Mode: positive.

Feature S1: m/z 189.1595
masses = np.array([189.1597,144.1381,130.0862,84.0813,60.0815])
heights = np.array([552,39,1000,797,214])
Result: Composition C9H21N2O2+; not identified further. (p = 1.00). It comes off at 10.6 min. CE 35.
Peak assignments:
- 189.1597 = precursor
- 130.0862 = C6H12NO2+ (loss of C3H9N)
- 84.0813 = C5H10N+
- 60.0815 = C3H10N+

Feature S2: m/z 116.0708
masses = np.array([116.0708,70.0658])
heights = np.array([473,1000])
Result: Best structure, with high confidence: Proline, O=C(O)C1CCCN1 (C5H9NO2, [M+H]+). (p = 0.91). It comes off at 11.0 min. CE 35.
Peak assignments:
- 116.0708 = precursor
- 70.0658 = C4H8N+ pyrrolinium (proline/pyrrolidine immonium)
Candidates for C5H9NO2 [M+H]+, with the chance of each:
- 91% Proline, O=C(O)C1CCCN1
- 9% none of these

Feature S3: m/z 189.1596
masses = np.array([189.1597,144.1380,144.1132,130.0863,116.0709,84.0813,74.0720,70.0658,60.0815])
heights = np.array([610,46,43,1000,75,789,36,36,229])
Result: Composition C9H21N2O2+; not identified further. Class: Carboxylic acids and derivatives. (p = 1.00). It comes off at 11.1 min. CE 35.
Peak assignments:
- 189.1597 = precursor
- 144.1380 = C8H18NO+ (loss of CH3NO)
- 130.0863 = C6H12NO2+ (loss of C3H9N)
- 116.0709 = C5H10NO2+ (loss of C4H11N)
- 84.0813 = C5H10N+
- 60.0815 = C3H10N+

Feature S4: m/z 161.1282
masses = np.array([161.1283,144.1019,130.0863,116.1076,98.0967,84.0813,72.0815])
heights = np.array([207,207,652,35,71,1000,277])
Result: N-Methyllysine, C7H16N2O2, [M+H]+, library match (level 2). SMILES CNCCCCC(N)C(=O)O. Class: Organic acids and derivatives > Carboxylic acids and derivatives. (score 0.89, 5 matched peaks). It comes off at 11.2 min. CE 35.
Peak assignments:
- 161.1283 = precursor
- 144.1019 = C7H14NO2+ (loss of NH3)
- 130.0863 = C6H12NO2+ (loss of CH5N)
- 116.1076 = C6H14NO+ (loss of CH3NO)
- 98.0967 = C6H12N+ (loss of CH5NO2)
- 84.0813 = C5H10N+ (loss of C2H7NO2)

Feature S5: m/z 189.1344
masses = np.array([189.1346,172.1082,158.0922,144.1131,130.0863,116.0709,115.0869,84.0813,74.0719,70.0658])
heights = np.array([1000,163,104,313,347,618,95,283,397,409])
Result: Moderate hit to Targinine, CNC(=N)NCCCC(N)C(=O)O; C7H16N4O2 as [M+H]+. The formula is firmer than the structure. Class: Organic acids and derivatives / Carboxylic acids and derivatives. It comes off at 11.2 min. CE 35.
Peak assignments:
- 189.1346 = precursor
- 172.1082 = C7H14N3O2+ (loss of NH3)
- 158.0922 = C6H12N3O2+ (loss of CH5N)
- 144.1131 = C6H14N3O+ (loss of CH3NO)
- 116.0709 = C5H10NO2+ (loss of C2H7N3)
- 115.0869 = C5H11N2O+ (loss of C2H6N2O)
- 70.0658 = C4H8N+

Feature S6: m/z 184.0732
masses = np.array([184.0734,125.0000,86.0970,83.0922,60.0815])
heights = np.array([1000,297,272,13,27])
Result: Best structure, with high confidence: Phosphocholine, C[N+](C)(C)CCOP(=O)([O-])O (C5H15NO4P, [M]+). (p = 0.96). It comes off at 11.3 min. CE 35.
Peak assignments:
- 184.0734 = precursor
- 125.0000 = C2H6O4P+ (loss of C3H9N)
- 86.0970 = C5H12N+ (loss of H3PO4)
- 60.0815 = C3H10N+ protonated trimethylamine
Candidates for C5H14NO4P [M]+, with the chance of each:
- 96% Phosphocholine, C[N+](C)(C)CCOP(=O)([O-])O
- 4% none of these

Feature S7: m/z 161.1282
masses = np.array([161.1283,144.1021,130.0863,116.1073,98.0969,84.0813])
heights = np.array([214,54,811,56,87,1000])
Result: Level 2: N-Methyllysine | C7H16N2O2 | [M+H]+ | NC(CCCCNC)C(=O)O. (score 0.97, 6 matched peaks). It comes off at 11.6 min. CE 35.
Peak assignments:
- 161.1283 = precursor
- 144.1021 = C7H14NO2+ (loss of NH3)
- 130.0863 = C6H12NO2+ (loss of CH5N)
- 116.1073 = C6H14NO+ (loss of CH3NO)
- 98.0969 = C6H12N+ (loss of CH5NO2)
- 84.0813 = C5H10N+ (loss of C2H7NO2)

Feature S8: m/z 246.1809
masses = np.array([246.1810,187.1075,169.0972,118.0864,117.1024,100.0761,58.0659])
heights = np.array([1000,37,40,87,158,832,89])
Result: Likely formula C11H24N3O3 ([M]+, ion C11H24N3O3+). Class: Carboxylic acids and derivatives. (p = 0.71). It comes off at 11.9 min. CE 35.
Peak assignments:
- 246.1810 = precursor
- 187.1075 = C8H15N2O3+ (loss of C3H9N)
- 169.0972 = C8H13N2O2+ (loss of C3H11NO)
- 118.0864 = C5H12NO2+
- 117.1024 = C5H13N2O+
- 100.0761 = C5H10NO+
- 58.0659 = C3H8N+
Candidates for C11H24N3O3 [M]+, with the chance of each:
- 22% C[N+](C)(C)CC(=O)NCCCCC(N)C(=O)O
- 12% C[N+](C)(C)CC(=O)NC(CCCCN)C(=O)O (in silico)
- 66% none of these

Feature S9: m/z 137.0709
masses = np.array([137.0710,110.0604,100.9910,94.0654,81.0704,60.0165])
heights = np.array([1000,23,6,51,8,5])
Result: Composition C7H9N2O+; not identified further. (p = 0.98). It comes off at 12.0 min. CE 40.
Peak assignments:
- 137.0710 = precursor
- 110.0604 = C6H8NO+ (loss of HCN)
- 94.0654 = C6H8N+ (loss of HNCO)
- 81.0704 = C6H9+ (loss of CN2O)

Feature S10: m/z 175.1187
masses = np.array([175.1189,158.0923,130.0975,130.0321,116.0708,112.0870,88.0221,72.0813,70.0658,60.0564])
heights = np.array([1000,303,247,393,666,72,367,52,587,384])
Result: C6H14N4O2, seen as [M+H]+. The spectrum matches Arginine, N=C(N)NCCCC(N)C(=O)O (MSI level 2). (Organic acids and derivatives / Carboxylic acids and derivatives). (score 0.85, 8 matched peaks). It comes off at 12.3 min. CE 35.
Peak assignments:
- 175.1189 = precursor
- 158.0923 = C6H12N3O2+ (loss of NH3)
- 130.0975 = C5H12N3O+ (loss of CH3NO)
- 116.0708 = C5H10NO2+ (loss of CH5N3)
- 112.0870 = C5H10N3+ (loss of CH5NO2)
- 72.0813 = C4H10N+
- 70.0658 = C4H8N+

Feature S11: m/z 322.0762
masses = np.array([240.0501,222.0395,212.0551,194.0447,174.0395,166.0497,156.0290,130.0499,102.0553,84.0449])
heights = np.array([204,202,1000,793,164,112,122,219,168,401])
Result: Likely formula C11H15NO10 ([M+H]+, ion C11H16NO10+). (p = 1.00). It comes off at 12.4 min. CE 35.
Peak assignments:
- 240.0501 = C10H10NO6+ (loss of CH6O4)
- 222.0395 = C10H8NO5+
- 212.0551 = C9H10NO5+
- 194.0447 = C9H8NO4+
- 174.0395 = C6H8NO5+
- 166.0497 = C8H8NO3+
- 156.0290 = C6H6NO4+
- 130.0499 = C5H8NO3+
- 102.0553 = C4H8NO2+
- 84.0449 = C4H6NO+
Candidates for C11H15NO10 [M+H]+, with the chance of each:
- 30% O=C(O)CCC(NC(=O)CC(O)(CC(=O)O)C(=O)O)C(=O)O
- 23% O=C(O)CCC(NC(=O)C(O)(CC(=O)O)CC(=O)O)C(=O)O
- 5% NC(CCC(=O)O)C(=O)OC(CC(=O)O)(CC(=O)O)C(=O)O
- 42% none of these

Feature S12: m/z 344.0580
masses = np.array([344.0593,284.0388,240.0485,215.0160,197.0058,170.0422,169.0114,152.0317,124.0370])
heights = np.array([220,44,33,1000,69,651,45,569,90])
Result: Likely formula C11H15NO10 ([M+Na]+, ion C11H15NNaO10+). Class: Carboxylic acids and derivatives. (p = 0.97). It comes off at 12.4 min. CE 35.
Peak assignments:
- 344.0593 = precursor
- 284.0388 = C9H11NNaO8+ (loss of C2H4O2)
- 215.0160 = C6H8NaO7+
- 197.0058 = C6H6NaO6+
- 170.0422 = C5H9NNaO4+
- 169.0114 = C5H6NaO5+
- 152.0317 = C5H7NNaO3+
- 124.0370 = C4H7NNaO2+
Candidates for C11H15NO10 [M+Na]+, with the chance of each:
- 16% O=C(O)CCC(NC(=O)CC(O)(CC(=O)O)C(=O)O)C(=O)O
- 5% O=C(O)CCC(NC(=O)C(O)(CC(=O)O)CC(=O)O)C(=O)O
- 5% NC(CCC(=O)OC(CC(=O)O)(CC(=O)O)C(=O)O)C(=O)O
- 4% NC(CCC(=O)O)C(=O)OC(CC(=O)O)(CC(=O)O)C(=O)O
- 70% none of these

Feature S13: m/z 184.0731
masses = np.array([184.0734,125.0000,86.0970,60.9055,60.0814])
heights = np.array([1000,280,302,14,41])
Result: Best structure, with high confidence: Phosphocholine, C[N+](C)(C)CCOP(=O)([O-])O (C5H15NO4P, [M]+). (p = 0.96). It comes off at 12.5 min. CE 35.
Peak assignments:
- 184.0734 = precursor
- 125.0000 = C2H6O4P+ (loss of C3H9N)
- 86.0970 = C5H12N+ (loss of H3PO4)
- 60.0814 = C3H10N+ protonated trimethylamine
Candidates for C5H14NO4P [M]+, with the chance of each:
- 96% Phosphocholine, C[N+](C)(C)CCOP(=O)([O-])O
- 4% none of these

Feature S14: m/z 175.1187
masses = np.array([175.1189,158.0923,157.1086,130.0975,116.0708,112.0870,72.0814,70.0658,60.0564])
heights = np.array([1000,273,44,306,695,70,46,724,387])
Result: Putatively Arginine (C6H14N4O2, [M+H]+): N(CCCC(N)C(=O)O)C(=N)N. It comes off at 12.6 min. CE 35.
Peak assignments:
- 175.1189 = precursor
- 158.0923 = C6H12N3O2+ (loss of NH3)
- 157.1086 = C6H13N4O+ (loss of H2O)
- 130.0975 = C5H12N3O+ (loss of CH3NO)
- 116.0708 = C5H10NO2+ (loss of CH5N3)
- 112.0870 = C5H10N3+ (loss of CH5NO2)
- 72.0814 = C4H10N+
- 70.0658 = C4H8N+

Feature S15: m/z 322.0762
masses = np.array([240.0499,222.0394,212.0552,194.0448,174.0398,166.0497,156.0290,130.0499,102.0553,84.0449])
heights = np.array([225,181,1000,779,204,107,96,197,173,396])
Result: Likely formula C11H15NO10 ([M+H]+, ion C11H16NO10+). Class: Carboxylic acids and derivatives. (p = 1.00). It comes off at 12.8 min. CE 35.
Peak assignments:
- 240.0499 = C10H10NO6+ (loss of CH6O4)
- 222.0394 = C10H8NO5+
- 212.0552 = C9H10NO5+
- 194.0448 = C9H8NO4+
- 174.0398 = C6H8NO5+
- 166.0497 = C8H8NO3+
- 156.0290 = C6H6NO4+
- 130.0499 = C5H8NO3+
- 102.0553 = C4H8NO2+
- 84.0449 = C4H6NO+
Candidates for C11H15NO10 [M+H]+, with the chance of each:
- 30% O=C(O)CCC(NC(=O)CC(O)(CC(=O)O)C(=O)O)C(=O)O
- 23% O=C(O)CCC(NC(=O)C(O)(CC(=O)O)CC(=O)O)C(=O)O
- 5% NC(CCC(=O)O)C(=O)OC(CC(=O)O)(CC(=O)O)C(=O)O
- 42% none of these

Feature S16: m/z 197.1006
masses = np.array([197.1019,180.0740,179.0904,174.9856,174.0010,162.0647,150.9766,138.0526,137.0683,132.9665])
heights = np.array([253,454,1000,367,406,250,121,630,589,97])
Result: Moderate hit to Arginine, N=C(N)NCCCC(N)C(=O)O; C6H14N4O2 as [M+Na]+. The formula is firmer than the structure. (Organic acids and derivatives / Carboxylic acids and derivatives). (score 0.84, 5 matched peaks). It comes off at 12.8 min. CE 35.
Peak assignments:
- 197.1019 = precursor
- 180.0740 = C6H11N3NaO2+ (loss of NH3)
- 179.0904 = C6H12N4NaO+ (loss of H2O)
- 138.0526 = C5H9NNaO2+ (loss of CH5N3)
- 137.0683 = C5H10N2NaO+ (loss of CH4N2O)

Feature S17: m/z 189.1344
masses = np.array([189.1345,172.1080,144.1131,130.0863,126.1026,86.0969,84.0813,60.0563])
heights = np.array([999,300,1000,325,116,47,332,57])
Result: C7H16N4O2, seen as [M+H]+. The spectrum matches Homoarginine, N=C(N)NCCCCC(N)C(=O)O (MSI level 2). (Carboxylic acids and derivatives). It comes off at 13.0 min. CE 35.
Peak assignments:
- 189.1345 = precursor
- 172.1080 = C7H14N3O2+ (loss of NH3)
- 144.1131 = C6H14N3O+ (loss of CH3NO)
- 130.0863 = C6H12NO2+ (loss of CH5N3)
- 126.1026 = C6H12N3+ (loss of CH5NO2)
- 86.0969 = C5H12N+
- 84.0813 = C5H10N+

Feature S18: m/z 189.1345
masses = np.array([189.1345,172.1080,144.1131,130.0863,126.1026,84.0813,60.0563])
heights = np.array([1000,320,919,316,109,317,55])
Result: Neutral formula C7H16N4O2 ([M+H]+); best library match Homoarginine, SMILES NC(CCCCNC(=N)N)C(=O)O. It comes off at 13.4 min. CE 35.
Peak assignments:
- 189.1345 = precursor
- 172.1080 = C7H14N3O2+ (loss of NH3)
- 144.1131 = C6H14N3O+ (loss of CH3NO)
- 130.0863 = C6H12NO2+ (loss of CH5N3)
- 126.1026 = C6H12N3+ (loss of CH5NO2)
- 84.0813 = C5H10N+

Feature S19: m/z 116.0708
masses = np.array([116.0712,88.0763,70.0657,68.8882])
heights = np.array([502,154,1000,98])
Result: Composition C5H10NO2+; not identified further. Class: Carboxylic acids and derivatives. (p = 0.92). It comes off at 13.6 min. CE 35.
Peak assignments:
- 116.0712 = precursor
- 88.0763 = C4H10NO+ (loss of CO)
- 70.0657 = C4H8N+ (loss of CH2O2)
Candidates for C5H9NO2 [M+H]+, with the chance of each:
- 27% Proline, O=C(O)C1CCCN1
- 3% pyrrolidin-2-yl formate, O=COC1CCCN1
- 70% none of these

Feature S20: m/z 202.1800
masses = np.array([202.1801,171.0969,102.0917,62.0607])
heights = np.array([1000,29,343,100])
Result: Composition C11H24NO2+; not identified further. (p = 0.98). It comes off at 13.9 min. CE 35.
Peak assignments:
- 202.1801 = precursor
- 102.0917 = C5H12NO+
- 62.0607 = C2H8NO+
Candidates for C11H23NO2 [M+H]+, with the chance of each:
- 46% 4-Hydroxy-1-(2-hydroxyethyl)-2,2,6,6-tetramethylpiperidine, CC1(C)CC(O)CC(C)(C)N1CCO
- 54% none of these

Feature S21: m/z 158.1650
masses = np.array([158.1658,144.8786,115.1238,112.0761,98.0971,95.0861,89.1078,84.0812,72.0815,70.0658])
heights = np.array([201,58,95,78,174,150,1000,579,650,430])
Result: Likely formula C8H19N3 ([M+H]+, ion C8H20N3+). Class: Organonitrogen compounds. (p = 0.96). It comes off at 15.3 min. CE 35.
Peak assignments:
- 158.1658 = precursor
- 115.1238 = C6H15N2+ (loss of C2H5N)
- 98.0971 = C6H12N+ (loss of C2H8N2)
- 89.1078 = C4H13N2+ (loss of C4H7N)
- 84.0812 = C5H10N+ (loss of C3H10N2)
- 72.0815 = C4H10N+ (loss of C4H10N2)
- 70.0658 = C4H8N+ (loss of C4H12N2)
Candidates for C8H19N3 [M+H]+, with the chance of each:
- 15% NCC=CCNCCCCN (in silico)
- 3% CNCCCNCC=CCN (in silico)
- 82% none of these

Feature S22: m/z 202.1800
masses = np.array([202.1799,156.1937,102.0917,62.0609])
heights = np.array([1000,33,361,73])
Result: Composition C11H24NO2+; not identified further. (p = 0.97). It comes off at 15.6 min. CE 35.
Peak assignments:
- 202.1799 = precursor
- 102.0917 = C5H12NO+
- 62.0609 = C2H8NO+
Candidates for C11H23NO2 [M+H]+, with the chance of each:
- 27% 4-Hydroxy-1-(2-hydroxyethyl)-2,2,6,6-tetramethylpiperidine, CC1(C)CC(O)CC(C)(C)N1CCO
- 73% none of these

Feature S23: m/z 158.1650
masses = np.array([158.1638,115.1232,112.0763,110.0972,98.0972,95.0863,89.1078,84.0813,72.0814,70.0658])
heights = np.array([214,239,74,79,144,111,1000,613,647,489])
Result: Likely formula C8H19N3 ([M+H]+, ion C8H20N3+). Class: Organonitrogen compounds. (p = 0.96). It comes off at 15.7 min. CE 35.
Peak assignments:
- 158.1638 = precursor
- 115.1232 = C6H15N2+ (loss of C2H5N)
- 98.0972 = C6H12N+ (loss of C2H8N2)
- 89.1078 = C4H13N2+ (loss of C4H7N)
- 84.0813 = C5H10N+ (loss of C3H10N2)
- 72.0814 = C4H10N+ (loss of C4H10N2)
- 70.0658 = C4H8N+ (loss of C4H12N2)
Candidates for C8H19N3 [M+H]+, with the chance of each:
- 15% NCC=CCNCCCCN (in silico)
- 3% CNCCCNCC=CCN (in silico)
- 82% none of these

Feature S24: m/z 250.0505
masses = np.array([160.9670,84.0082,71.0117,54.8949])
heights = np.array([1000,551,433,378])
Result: Composition C7H17KNO4S+; not identified further. This ion alone may not settle the call. (p = 0.95). It comes off at 16.3 min. CE 35.
Peak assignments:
- 160.9670 = C3H6KO3S+ (loss of C4H11NO)
- 84.0082 = C3H2NO2+

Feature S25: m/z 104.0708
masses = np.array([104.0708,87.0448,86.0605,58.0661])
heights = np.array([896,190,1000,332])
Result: Composition C4H10NO2+; not identified further. (p = 0.97). It comes off at 16.9 min. CE 35.
Peak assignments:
- 104.0708 = precursor
- 87.0448 = C4H7O2+ (loss of NH3)
- 86.0605 = C4H8NO+ (loss of H2O)
- 58.0661 = C3H8N+ (loss of CH2O2)
Candidates, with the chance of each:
- 4% HBA, CC(O)CC(N)=O as [M+H]+
- 4% 3-Aminobutanoic acid, CC(N)CC(=O)O as [M+H]+
- 4% gamma-Butyrolactone, O=C1CCCO1 as [M+NH4]+
- 88% none of these

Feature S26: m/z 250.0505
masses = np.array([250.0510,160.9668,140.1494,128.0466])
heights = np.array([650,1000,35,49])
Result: Composition C7H17KNO4S+; not identified further. This ion alone may not settle the call. (p = 0.96). It comes off at 17.2 min. CE 35.
Peak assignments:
- 250.0510 = precursor
- 160.9668 = C3H6KO3S+ (loss of C4H11NO)
- 128.0466 = C4H11KNO+

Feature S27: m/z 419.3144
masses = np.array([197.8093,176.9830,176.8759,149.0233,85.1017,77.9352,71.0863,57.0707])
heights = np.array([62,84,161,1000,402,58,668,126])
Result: Composition C26H43O4+; not identified further. Class: Benzene and substituted derivatives. (p = 1.00). It comes off at 17.9 min. CE 35.
Peak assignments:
- 149.0233 = C8H5O3+
- 85.1017 = C6H13+
- 71.0863 = C5H11+
- 57.0707 = C4H9+

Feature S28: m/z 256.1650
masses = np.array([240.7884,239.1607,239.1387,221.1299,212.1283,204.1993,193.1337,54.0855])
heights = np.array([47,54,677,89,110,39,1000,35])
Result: Likely formula C12H18N2O3 ([M+NH4]+, ion C12H22N3O3+). (p = 0.93). It comes off at 17.9 min. CE 35.
Peak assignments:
- 239.1387 = C12H19N2O3+ (loss of NH3)
- 212.1283 = C11H18NO3+ (loss of CH4N2)
- 193.1337 = C11H17N2O+ (loss of CH5NO2)

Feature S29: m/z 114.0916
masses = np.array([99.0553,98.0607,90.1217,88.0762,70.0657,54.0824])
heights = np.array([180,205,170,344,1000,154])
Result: Composition C6H12NO+; not identified further. (p = 0.94). It comes off at 18.2 min. CE 35.
Peak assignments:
- 98.0607 = C5H8NO+ (loss of CH4)
- 88.0762 = C4H10NO+ (loss of C2H2)
- 70.0657 = C4H8N+ (loss of C2H4O)
Candidates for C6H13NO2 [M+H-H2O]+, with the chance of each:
- 7% 4-(2-Hydroxyethyl)morpholine, OCCN1CCOCC1
- 5% Leucine, CC(C)CC(N)C(=O)O
- 88% none of these

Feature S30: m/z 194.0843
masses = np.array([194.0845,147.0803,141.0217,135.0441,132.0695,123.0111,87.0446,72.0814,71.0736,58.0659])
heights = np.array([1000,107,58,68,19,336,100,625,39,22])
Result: Tentative composition C7H16NO3S+. (p = 0.77). It comes off at 20.6 min. CE 35.
Peak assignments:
- 194.0845 = precursor
- 123.0111 = C3H7O3S+ (loss of C4H9N)
- 87.0446 = C4H7O2+
- 72.0814 = C4H10N+

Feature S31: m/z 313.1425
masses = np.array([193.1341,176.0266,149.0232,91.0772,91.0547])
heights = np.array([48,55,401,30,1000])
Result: Composition C19H21O4+; not identified further. Class: Benzene and substituted derivatives. (p = 1.00). It comes off at 20.8 min. CE 35.
Peak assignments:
- 149.0232 = C8H5O3+
- 91.0547 = C7H7+

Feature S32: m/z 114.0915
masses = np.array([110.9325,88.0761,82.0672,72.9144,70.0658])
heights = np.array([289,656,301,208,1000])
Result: Composition C6H12NO+; not identified further. (p = 0.92). It comes off at 20.9 min. CE 35.
Peak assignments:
- 88.0761 = C4H10NO+ (loss of C2H2)
- 70.0658 = C4H8N+ (loss of C2H4O)
Candidates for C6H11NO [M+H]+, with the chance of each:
- 24% 2,4,5-trimethyl-2,5-dihydro-1,3-oxazole, CC1=NC(C)OC1C
- 76% none of these

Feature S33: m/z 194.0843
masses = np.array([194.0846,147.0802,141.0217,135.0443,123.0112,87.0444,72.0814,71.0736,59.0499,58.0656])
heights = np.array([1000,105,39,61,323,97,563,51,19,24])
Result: Tentative composition C7H16NO3S+. (p = 0.77). It comes off at 21.4 min. CE 35.
Peak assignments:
- 194.0846 = precursor
- 123.0112 = C3H7O3S+ (loss of C4H9N)
- 87.0444 = C4H7O2+
- 72.0814 = C4H10N+
- 58.0656 = C3H8N+

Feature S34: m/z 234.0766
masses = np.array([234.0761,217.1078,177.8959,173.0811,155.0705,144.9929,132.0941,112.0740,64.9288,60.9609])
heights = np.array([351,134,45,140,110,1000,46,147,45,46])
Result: Composition C7H17NNaO4S+; not identified further. This ion alone may not settle the call. (p = 0.98). It comes off at 22.0 min. CE 35.
Peak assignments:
- 234.0761 = precursor
- 144.9929 = C3H6NaO3S+ (loss of C4H11NO)
- 112.0740 = C4H11NNaO+

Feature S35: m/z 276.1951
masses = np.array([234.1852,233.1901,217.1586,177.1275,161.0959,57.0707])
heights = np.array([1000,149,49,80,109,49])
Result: Composition C17H26NO2+; not identified further. (p = 0.99). It comes off at 22.8 min. CE 35.
Peak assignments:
- 234.1852 = C15H24NO+ (loss of C2H2O)
- 233.1901 = C16H25O+ (loss of HNCO)
- 217.1586 = C15H21O+ (loss of C2H5NO)
- 177.1275 = C12H17O+ (loss of C5H9NO)
- 161.0959 = C11H13O+
- 57.0707 = C4H9+

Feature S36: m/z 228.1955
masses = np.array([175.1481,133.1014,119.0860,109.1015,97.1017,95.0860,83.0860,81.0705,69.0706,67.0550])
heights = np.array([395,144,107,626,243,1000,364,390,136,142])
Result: Composition C13H26NO2+; not identified further. Class: Fatty Acyls. (p = 1.00). It comes off at 22.9 min. CE 35.
Peak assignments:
- 175.1481 = C13H19+ (loss of 2 H2O + NH3)
- 133.1014 = C10H13+ (loss of C3H13NO2)
- 119.0860 = C9H11+
- 109.1015 = C8H13+
- 97.1017 = C7H13+
- 95.0860 = C7H11+
- 83.0860 = C6H11+
- 81.0705 = C6H9+
- 69.0706 = C5H9+
- 67.0550 = C5H7+

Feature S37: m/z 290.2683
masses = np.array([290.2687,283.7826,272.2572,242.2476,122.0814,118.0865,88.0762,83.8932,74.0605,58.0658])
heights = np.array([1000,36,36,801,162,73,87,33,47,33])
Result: Likely formula C16H35NO3 ([M+H]+, ion C16H36NO3+). (p = 0.78). It comes off at 22.9 min. CE 35.
Peak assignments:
- 290.2687 = precursor
- 242.2476 = C15H32NO+ (loss of CH4O2)
- 122.0814 = C4H12NO3+
- 118.0865 = C5H12NO2+
- 88.0762 = C4H10NO+
- 74.0605 = C3H8NO+
- 58.0658 = C3H8N+
Candidates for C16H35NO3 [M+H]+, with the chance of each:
- 46% N,N-bis(2-hydroxyethyl)dodecan-1-amine oxide, CCCCCCCCCCCC[N+]([O-])(CCO)CCO
- 54% none of these

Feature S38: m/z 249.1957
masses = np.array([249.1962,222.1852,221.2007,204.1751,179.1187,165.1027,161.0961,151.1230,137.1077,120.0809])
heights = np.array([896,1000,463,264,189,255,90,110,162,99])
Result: Composition C15H25N2O+; not identified further. (p = 0.92). It comes off at 23.1 min. CE 35.
Peak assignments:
- 249.1962 = precursor
- 222.1852 = C14H24NO+ (loss of HCN)
- 221.2007 = C14H25N2+ (loss of CO)
- 204.1751 = C14H22N+ (loss of CH3NO)
- 179.1187 = C10H15N2O+ (loss of C5H10)
- 165.1027 = C9H13N2O+ (loss of C6H12)
- 161.0961 = C11H13O+ (loss of C4H12N2)
- 151.1230 = C9H15N2+ (loss of C6H10O)
- 137.1077 = C8H13N2+
- 120.0809 = C8H10N+

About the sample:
Sample origin: Mus musculus
Mass spectrometer: Thermo Q Exactive Orbitrap
Preparation in this study: Tissue homogenized in 80% methanol by bead mill, serum extracted with methanol, dried and reconstituted in 50% acetonitrile; ZIC-pHILIC UHPLC on Q Exactive Orbitrap, polarity switching.
Sample metadata: material: fetal brain; health: diabetic pregnancy (hyperglycemic); genotype: Akita diabetic dam; time: embryonic day 18; treatment: 13C-glucose infusion of dam for 3 hours
Data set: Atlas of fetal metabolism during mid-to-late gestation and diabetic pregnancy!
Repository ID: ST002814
